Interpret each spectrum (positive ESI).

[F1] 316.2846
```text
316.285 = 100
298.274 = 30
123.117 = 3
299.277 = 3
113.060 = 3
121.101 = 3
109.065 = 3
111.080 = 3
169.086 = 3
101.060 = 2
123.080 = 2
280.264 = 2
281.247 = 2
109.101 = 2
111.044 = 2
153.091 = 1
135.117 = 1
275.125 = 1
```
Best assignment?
Ion formula C18H38NO3+; adduct and structure open. RT 7.6 min.
Peak assignments: m/z 101.060 C5H9O2+ | m/z 109.065 C7H9O+ | m/z 109.101 C8H13+ | m/z 111.044 C6H7O2+ | m/z 111.080 C7H11O+ | m/z 113.060 C6H9O2+ | m/z 121.101 C9H13+ | m/z 123.117 C9H15+ | m/z 135.117 C10H15+ | m/z 153.091 C9H13O2+ | m/z 280.264 C18H34NO+ | m/z 281.247 C18H33O2+ | m/z 298.274 C18H36NO2+ | m/z 316.285 precursor

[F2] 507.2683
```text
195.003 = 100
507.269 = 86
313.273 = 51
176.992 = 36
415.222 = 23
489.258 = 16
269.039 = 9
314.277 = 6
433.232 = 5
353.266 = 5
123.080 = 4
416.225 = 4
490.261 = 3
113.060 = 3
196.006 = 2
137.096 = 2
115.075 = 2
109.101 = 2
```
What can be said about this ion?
[M+Na]+ of LPG 16:0, C22H45O9P. RT 7.6 min.
Peak assignments: m/z 176.992 C3H7NaO5P+ | m/z 195.003 C3H9NaO6P+ | m/z 313.273 C19H37O3+ | m/z 353.266 C19H38NaO4+ | m/z 415.222 C19H37NaO6P+ | m/z 433.232 C19H39NaO7P+ | m/z 489.258 C22H43NaO8P+ | m/z 507.269 precursor

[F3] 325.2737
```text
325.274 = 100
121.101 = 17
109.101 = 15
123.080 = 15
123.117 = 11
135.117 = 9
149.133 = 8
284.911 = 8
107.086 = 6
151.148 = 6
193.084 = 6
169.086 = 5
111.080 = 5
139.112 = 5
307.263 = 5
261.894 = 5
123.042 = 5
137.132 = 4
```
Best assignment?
Ion formula C20H37O3+; adduct and structure open. RT 7.6 min.
Peak assignments: m/z 107.086 C8H11+ | m/z 109.101 C8H13+ | m/z 111.080 C7H11O+ | m/z 121.101 C9H13+ | m/z 123.117 C9H15+ | m/z 135.117 C10H15+ | m/z 137.132 C10H17+ | m/z 139.112 C9H15O+ | m/z 149.133 C11H17+ | m/z 151.148 C11H19+ | m/z 169.086 C9H13O3+ | m/z 307.263 C20H35O2+ | m/z 325.274 precursor

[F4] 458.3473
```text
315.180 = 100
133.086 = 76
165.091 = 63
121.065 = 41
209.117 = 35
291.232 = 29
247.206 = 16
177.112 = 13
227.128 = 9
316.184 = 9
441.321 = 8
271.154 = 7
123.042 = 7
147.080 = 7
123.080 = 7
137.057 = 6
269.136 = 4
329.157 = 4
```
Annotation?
Ion C25H48NO6+, likely [M+NH4]+ of C25H44O6; structure open. Likely class: Benzene and substituted derivatives. RT 7.7 min.
Structure candidates for C25H44O6 [M+NH4]+, most likely first: CCCCCCC(C)(C)c1ccc(OCCOCCOCCOCCOCCO)cc1 (0.43) | CCCCCCCCCc1ccc(OCCOCCOCCOCCOCCO)cc1 (0.11) | CCCCCC(C)(CC)c1ccc(OCCOCCOCCOCCOCCO)cc1 (0.04) | CCC(C)CCC(CC)c1ccc(OCCOCCOCCOCCOCCO)cc1 (0.04) | not listed (0.38)
Peak assignments: m/z 121.065 C8H9O+ | m/z 147.080 C10H11O+ | m/z 165.091 C10H13O2+ | m/z 209.117 C12H17O3+ | m/z 227.128 C12H19O4+ | m/z 247.206 C17H27O+ | m/z 271.154 C14H23O5+ | m/z 315.180 C16H27O6+ | m/z 441.321 C25H45O6+

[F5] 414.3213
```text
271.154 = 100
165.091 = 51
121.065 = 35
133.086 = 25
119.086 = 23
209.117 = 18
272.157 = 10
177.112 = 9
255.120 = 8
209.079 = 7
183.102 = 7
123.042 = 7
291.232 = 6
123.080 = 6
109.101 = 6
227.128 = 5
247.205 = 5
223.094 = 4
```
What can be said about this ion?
Ion C23H44NO5+, likely [M+NH4]+ of C23H40O5; structure open. RT 7.7 min.
Structure candidates for C23H40O5 [M+NH4]+, most likely first: CCCCCCC(C)(C)c1ccc(OCCOCCOCCOCCO)cc1 (0.08) | nonoxynol 4, CCCCCCCCCc1ccc(OCCOCCOCCOCCO)cc1 (0.06) | not listed (0.86)
Peak assignments: m/z 109.101 C8H13+ | m/z 119.086 C9H11+ | m/z 121.065 C8H9O+ | m/z 165.091 C10H13O2+ | m/z 183.102 C10H15O3+ | m/z 209.117 C12H17O3+ | m/z 227.128 C12H19O4+ | m/z 271.154 C14H23O5+

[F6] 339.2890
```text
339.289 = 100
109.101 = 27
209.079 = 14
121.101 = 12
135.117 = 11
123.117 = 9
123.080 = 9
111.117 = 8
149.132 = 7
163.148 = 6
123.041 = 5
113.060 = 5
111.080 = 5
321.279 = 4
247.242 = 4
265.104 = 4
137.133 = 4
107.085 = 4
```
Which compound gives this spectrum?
Ion formula C21H39O3+; adduct and structure open. RT 7.8 min.
Peak assignments: m/z 107.085 C8H11+ | m/z 109.101 C8H13+ | m/z 111.080 C7H11O+ | m/z 111.117 C8H15+ | m/z 113.060 C6H9O2+ | m/z 121.101 C9H13+ | m/z 123.117 C9H15+ | m/z 135.117 C10H15+ | m/z 137.133 C10H17+ | m/z 149.132 C11H17+ | m/z 163.148 C12H19+ | m/z 247.242 C18H31+ | m/z 321.279 C21H37O2+ | m/z 339.289 precursor

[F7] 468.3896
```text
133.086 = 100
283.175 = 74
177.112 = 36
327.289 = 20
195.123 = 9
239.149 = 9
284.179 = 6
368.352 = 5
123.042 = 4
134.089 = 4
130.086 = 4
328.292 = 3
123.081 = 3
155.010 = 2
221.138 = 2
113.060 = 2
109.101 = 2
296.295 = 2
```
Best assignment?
Ion C24H54NO7+, likely [M+NH4]+ of C24H50O7; structure open. RT 7.8 min.
Structure candidates for C24H50O7 [M+NH4]+, most likely first: Hexaethylene glycol monododecyl ether, CCCCCCCCCCCCOCCOCCOCCOCCOCCOCCO (0.30) | CCCCCCCCCCC(C)OCCOCCOCCOCCOCCOCCO (in silico) (0.07) | CC(C)CC(C)CC(CC(C)C)OCCOCCOCCOCCOCCOCCO (0.07) | not listed (0.56)
Peak assignments: m/z 195.123 C8H19O5+ | m/z 239.149 C10H23O6+ | m/z 283.175 C12H27O7+ | m/z 368.352 C23H46NO2+

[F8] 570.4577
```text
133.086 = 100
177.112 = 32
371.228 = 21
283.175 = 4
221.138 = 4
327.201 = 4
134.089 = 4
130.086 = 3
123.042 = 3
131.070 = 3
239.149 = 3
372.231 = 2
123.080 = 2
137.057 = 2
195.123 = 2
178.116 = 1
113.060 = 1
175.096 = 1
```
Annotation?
Ion C29H64NO9+, likely [M+NH4]+ of C29H60O9; structure open. Likely class: Organooxygen compounds. RT 8.0 min.
Structure candidates for C29H60O9 [M+NH4]+, most likely first: CCCCCCCCCCCC(C)OCCOCCOCCOCCOCCOCCOCCOCCO (0.27) | CCCCCCCCCCCCCOCCOCCOCCOCCOCCOCCOCCOCCO (0.18) | not listed (0.55)
Peak assignments: m/z 133.086 C6H13O3+ | m/z 177.112 C8H17O4+ | m/z 221.138 C10H21O5+ | m/z 283.175 C12H27O7+ | m/z 371.228 C16H35O9+

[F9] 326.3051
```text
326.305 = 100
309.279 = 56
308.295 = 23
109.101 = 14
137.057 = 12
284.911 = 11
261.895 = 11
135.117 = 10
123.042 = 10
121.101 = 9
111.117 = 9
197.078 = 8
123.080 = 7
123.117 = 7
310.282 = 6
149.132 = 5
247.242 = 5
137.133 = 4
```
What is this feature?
Ion formula C20H40NO2+; adduct and structure open. RT 8.0 min.
Peak assignments: m/z 109.101 C8H13+ | m/z 111.117 C8H15+ | m/z 121.101 C9H13+ | m/z 123.117 C9H15+ | m/z 135.117 C10H15+ | m/z 137.133 C10H17+ | m/z 149.132 C11H17+ | m/z 247.242 C18H31+ | m/z 308.295 C20H38NO+ | m/z 309.279 C20H37O2+ | m/z 326.305 precursor

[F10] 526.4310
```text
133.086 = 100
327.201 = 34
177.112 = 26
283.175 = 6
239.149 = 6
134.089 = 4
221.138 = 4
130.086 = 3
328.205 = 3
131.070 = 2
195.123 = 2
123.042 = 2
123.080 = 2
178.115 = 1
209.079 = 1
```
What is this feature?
Ion C27H60NO8+, likely [M+NH4]+ of C27H56O8; structure open. Likely class: Organooxygen compounds. RT 8.0 min.
Structure candidates for C27H56O8 [M+NH4]+, most likely first: CCCCCCCCCCCCCOCCOCCOCCOCCOCCOCCOCCO (0.17) | CCCCCCCCCCCC(C)OCCOCCOCCOCCOCCOCCOCCO (in silico) (0.09) | not listed (0.74)
Peak assignments: m/z 239.149 C10H23O6+ | m/z 283.175 C12H27O7+ | m/z 327.201 C14H31O8+

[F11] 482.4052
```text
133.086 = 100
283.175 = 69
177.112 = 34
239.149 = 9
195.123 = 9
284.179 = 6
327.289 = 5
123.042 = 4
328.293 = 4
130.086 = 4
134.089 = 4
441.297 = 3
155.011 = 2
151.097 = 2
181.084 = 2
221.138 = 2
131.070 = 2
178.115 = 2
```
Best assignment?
Ion C25H56NO7+, likely [M+NH4]+ of C25H52O7; structure open. Likely class: Organooxygen compounds. RT 8.0 min.
Structure candidates for C25H52O7 [M+NH4]+, most likely first: CCCCCCCCCCCCCOCCOCCOCCOCCOCCOCCO (0.24) | CCCCCCCCCCCC(C)OCCOCCOCCOCCOCCOCCO (in silico) (0.08) | not listed (0.68)
Peak assignments: m/z 195.123 C8H19O5+ | m/z 239.149 C10H23O6+ | m/z 283.175 C12H27O7+

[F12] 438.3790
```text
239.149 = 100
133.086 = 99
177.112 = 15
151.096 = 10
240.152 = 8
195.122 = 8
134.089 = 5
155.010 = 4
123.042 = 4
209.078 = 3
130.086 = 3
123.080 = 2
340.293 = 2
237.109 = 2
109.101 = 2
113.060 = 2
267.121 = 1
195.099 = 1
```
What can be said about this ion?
Ion C23H52NO6+, likely [M+NH4]+ of C23H48O6; structure open. Likely class: Organooxygen compounds. RT 8.1 min.
Structure candidates for C23H48O6 [M+NH4]+, most likely first: 2-[2-[2-[2-(2-tridecoxyethoxy)ethoxy]ethoxy]ethoxy]ethanol, CCCCCCCCCCCCCOCCOCCOCCOCCOCCO (0.13) | CCCCCCCCCCCC(C)OCCOCCOCCOCCOCCO (in silico) (0.12) | not listed (0.75)
Peak assignments: m/z 151.096 C6H15O4+ | m/z 195.122 C8H19O5+ | m/z 239.149 C10H23O6+

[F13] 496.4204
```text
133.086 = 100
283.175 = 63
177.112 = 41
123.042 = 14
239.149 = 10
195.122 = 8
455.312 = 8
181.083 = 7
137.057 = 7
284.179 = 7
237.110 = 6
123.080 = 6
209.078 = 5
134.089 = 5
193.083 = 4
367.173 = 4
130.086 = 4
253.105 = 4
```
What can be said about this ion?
Ion C26H58NO7+, likely [M+NH4]+ of C26H54O7; structure open. Likely class: Organooxygen compounds. RT 8.3 min.
Structure candidates for C26H54O7 [M+NH4]+, most likely first: 3,6,9,12,15,18-Hexaoxadotriacontan-1-ol, CCCCCCCCCCCCCCOCCOCCOCCOCCOCCOCCO (0.43) | CCCCCCCCCCCCC(C)OCCOCCOCCOCCOCCOCCO (in silico) (0.07) | not listed (0.50)
Peak assignments: m/z 195.122 C8H19O5+ | m/z 239.149 C10H23O6+ | m/z 283.175 C12H27O7+

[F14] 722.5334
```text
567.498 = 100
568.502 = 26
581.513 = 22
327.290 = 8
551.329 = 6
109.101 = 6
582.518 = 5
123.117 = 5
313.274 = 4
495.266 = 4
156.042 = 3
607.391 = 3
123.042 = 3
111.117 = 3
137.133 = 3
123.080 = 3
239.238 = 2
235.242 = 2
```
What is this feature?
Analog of PC 30:0; mass difference +15.9949, +O. That gives C38H76NO9P ([M+H]+). Treat the relationship as a lead only. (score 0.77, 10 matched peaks). RT 8.4 min.
Peak assignments: m/z 109.101 C8H13+ | m/z 111.117 C8H15+ | m/z 123.117 C9H15+ | m/z 137.133 C10H17+ | m/z 156.042 C3H11NO4P+ | m/z 239.238 C16H31O+ | m/z 313.274 C19H37O3+ | m/z 567.498 C35H67O5+

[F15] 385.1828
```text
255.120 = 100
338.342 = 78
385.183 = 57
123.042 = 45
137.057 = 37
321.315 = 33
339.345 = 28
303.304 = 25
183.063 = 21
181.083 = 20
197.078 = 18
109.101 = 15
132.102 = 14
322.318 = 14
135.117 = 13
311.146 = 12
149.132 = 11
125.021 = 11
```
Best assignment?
Ion C17H30NaO8+, likely [M+Na]+ of C17H30O8; structure open. RT 8.5 min.
Peak assignments: m/z 109.101 C8H13+ | m/z 123.042 C5H8NaO2+ | m/z 125.021 C4H6NaO3+ | m/z 135.117 C10H15+ | m/z 137.057 C6H10NaO2+ | m/z 149.132 C11H17+ | m/z 181.083 C8H14NaO3+ | m/z 183.063 C7H12NaO4+ | m/z 197.078 C8H14NaO4+ | m/z 255.120 C11H20NaO5+ | m/z 311.146 C14H24NaO6+ | m/z 385.183 precursor

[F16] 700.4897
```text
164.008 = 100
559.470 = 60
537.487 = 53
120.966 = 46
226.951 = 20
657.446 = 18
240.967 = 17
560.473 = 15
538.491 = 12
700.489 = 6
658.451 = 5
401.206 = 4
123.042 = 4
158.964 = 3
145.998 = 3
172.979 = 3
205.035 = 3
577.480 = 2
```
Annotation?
Ion C36H72NNaO8P+, likely [M+Na]+ of C36H72NO8P; structure open. Likely class: Glycerophospholipids. RT 10.7 min.
Peak assignments: m/z 164.008 C2H8NNaO4P+ | m/z 401.206 C18H35NaO6P+ | m/z 559.470 C34H64NaO4+ | m/z 657.446 C34H67NaO8P+ | m/z 700.489 precursor

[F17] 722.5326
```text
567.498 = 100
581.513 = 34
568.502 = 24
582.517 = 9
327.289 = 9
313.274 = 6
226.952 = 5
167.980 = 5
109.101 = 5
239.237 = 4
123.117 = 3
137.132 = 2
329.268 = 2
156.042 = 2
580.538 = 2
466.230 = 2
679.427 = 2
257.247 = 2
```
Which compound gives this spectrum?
Tentative composition C38H77NO9P+. RT 10.8 min.
Peak assignments: m/z 109.101 C8H13+ | m/z 313.274 C19H37O3+ | m/z 327.289 C20H39O3+ | m/z 567.498 C35H67O5+ | m/z 581.513 C36H69O5+

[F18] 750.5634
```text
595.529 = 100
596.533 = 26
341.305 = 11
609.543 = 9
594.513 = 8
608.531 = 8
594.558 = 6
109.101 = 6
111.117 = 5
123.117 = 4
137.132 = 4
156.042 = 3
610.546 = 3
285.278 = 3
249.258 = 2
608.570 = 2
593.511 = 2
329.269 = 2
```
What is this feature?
Tentative composition C40H81NO9P+. RT 10.8 min.
Peak assignments: m/z 109.101 C8H13+ | m/z 111.117 C8H15+ | m/z 123.117 C9H15+ | m/z 341.305 C21H41O3+ | m/z 595.529 C37H71O5+ | m/z 609.543 C38H73O5+

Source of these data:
Source: Streptomyces sp.
Mass spectrometer: Q Exactive
Material: culture extract
Method: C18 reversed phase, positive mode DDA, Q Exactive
Extract: methanol
Medium: ISP-2 agar
Time: 14 days
Title: 100 actinobacteria strains in ISP-2 media
